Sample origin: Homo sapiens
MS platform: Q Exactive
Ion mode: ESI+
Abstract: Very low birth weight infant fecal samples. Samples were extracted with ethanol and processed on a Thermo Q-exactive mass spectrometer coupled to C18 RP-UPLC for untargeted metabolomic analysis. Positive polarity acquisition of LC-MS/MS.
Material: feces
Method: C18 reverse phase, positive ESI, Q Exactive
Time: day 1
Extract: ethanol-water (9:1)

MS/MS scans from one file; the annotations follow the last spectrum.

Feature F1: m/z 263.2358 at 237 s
55.0548 [11] C4H7+
57.0704 [22] C4H9+
67.0547 [37] C5H7+
69.0703 [15] C5H9+
71.0860 [17]
79.0546 [12] C6H7+
81.0702 [67] C6H9+
83.0858 [16] C6H11+
84.0811 [13]
91.0544 [14] C7H7+
93.0701 [29] C7H9+
95.0857 [71] C7H11+
105.0701 [18] C8H9+
107.0856 [21] C8H11+
109.1014 [50] C8H13+
119.0856 [29] C9H11+
121.1013 [26] C9H13+
123.1168 [25] C9H15+
133.1014 [33] C10H13+
135.1171 [23] C10H15+
147.1171 [27] C11H15+
149.1328 [16] C11H17+
161.1326 [25] C12H17+
163.1481 [16] C12H19+
175.1486 [15] C13H19+ loss of C5H12O
245.2265 [65] C18H29+ loss of H2O
246.2302 [14]
263.2368 [100] precursor
Feature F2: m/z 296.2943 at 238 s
55.0548 [13] C4H7+
56.0500 [11] C3H6N+
57.0704 [37] C4H9+
67.0546 [34] C5H7+
69.0703 [26] C5H9+
71.0859 [35] C5H11+
79.0545 [15] C6H7+
81.0701 [54] C6H9+
83.0858 [28] C6H11+
85.1013 [11] C6H13+
93.0700 [24] C7H9+
95.0856 [45] C7H11+
97.1013 [15] C7H13+
107.0857 [21] C8H11+
109.1013 [25] C8H13+
121.1013 [28] C9H13+
123.1169 [19] C9H15+
135.1169 [20] C10H15+
141.1275 [22] C9H17O+
149.1327 [14] C11H17+
165.1275 [10]
183.1381 [15]
261.2213 [16]
266.2840 [12] C18H36N+ loss of CH2O
277.2159 [17]
278.2840 [10] C19H36N+ loss of H2O
279.2318 [35]
296.2944 [100] precursor
Feature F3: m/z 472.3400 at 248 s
55.0548 [7] C4H7+
57.0704 [11] C4H9+
60.0813 [38] C3H10N+
67.0547 [26] C5H7+
69.0703 [8] C5H9+
79.0545 [22] C6H7+
81.0702 [26] C6H9+
85.0286 [100] C4H5O2+
89.0599 [7]
91.0544 [20] C7H7+
93.0700 [34] C7H9+
95.0857 [26] C7H11+
105.0701 [14] C8H9+
107.0856 [18] C8H11+
109.1013 [10] C8H13+
117.0702 [6] C9H9+
119.0857 [17] C9H11+
121.0651 [5] C8H9O+
121.1013 [12] C9H13+
131.0856 [11] C10H11+
133.1013 [13] C10H13+
135.1171 [5] C10H15+
144.1021 [10] C7H14NO2+
145.1014 [10] C11H13+
147.1171 [8] C11H15+
159.1174 [6] C12H15+
173.1324 [5] C13H17+
472.3425 [82] precursor
Feature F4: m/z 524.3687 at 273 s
60.0813 [5] C3H10N+
86.0966 [17] C5H12N+
89.0599 [16]
104.1071 [87] C5H14NO+
105.1104 [4]
111.1169 [5] C8H15+
124.9999 [6] C2H6O4P+
133.0860 [10]
184.0735 [100] C5H15NO4P+
185.0771 [5]
506.3605 [4] C26H53NO6P+ loss of H2O
524.3710 [12] precursor
Feature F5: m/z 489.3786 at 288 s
55.0548 [7] C4H7+
57.0340 [76] C3H5O+
57.0704 [13] C4H9+
59.0497 [7] C3H7O+
67.0547 [12] C5H7+
69.0703 [14] C5H9+
71.0859 [11] C5H11+
75.0444 [100] C3H7O2+
81.0701 [26] C6H9+
83.0494 [6] C5H7O+
83.0857 [15] C6H11+
85.1014 [6] C6H13+
87.0442 [19] C4H7O2+
93.0547 [8] C3H9O3+
95.0856 [33] C7H11+
97.1013 [17] C7H13+
101.0598 [12] C5H9O2+
109.1013 [23] C8H13+
111.1169 [6] C8H15+
113.0598 [6] C6H9O2+
119.0704 [6] C5H11O3+
123.1169 [11] C9H15+
129.0547 [25] C6H9O3+
131.0704 [63] C6H11O3+
149.0810 [29] C6H13O4+
341.3055 [47] C21H41O3+
342.3087 [10]
471.3687 [6] C27H51O6+ loss of H2O

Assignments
F1 (263.2358): 2,4,6-Tri-tert-butylphenol, C18H30O, [M+H]+, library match (level 2). SMILES CC(C)(C)c1cc(C(C)(C)C)c(O)c(C(C)(C)C)c1. Compound class: Benzenoids > Benzene and substituted derivatives.
F2 (296.2943): Ion formula C19H38NO+; adduct and structure open. Confidence 1.00.
F3 (472.3400): Ion formula C29H46NO4+; adduct and structure open. Likely class: Fatty Acyls. Confidence 1.00.
F4 (524.3687): Fragments are those of a lysophosphatidylcholine. Mass fits LPC 18:0, C26H54NO7P, as [M+H]+. Branching and the place of the chain on the backbone are not determined.
F5 (489.3786): C27H53O7+; most likely C27H52O7 as [M+H]+. No structure assigned. Likely class: Glycerolipids. Confidence 0.91.
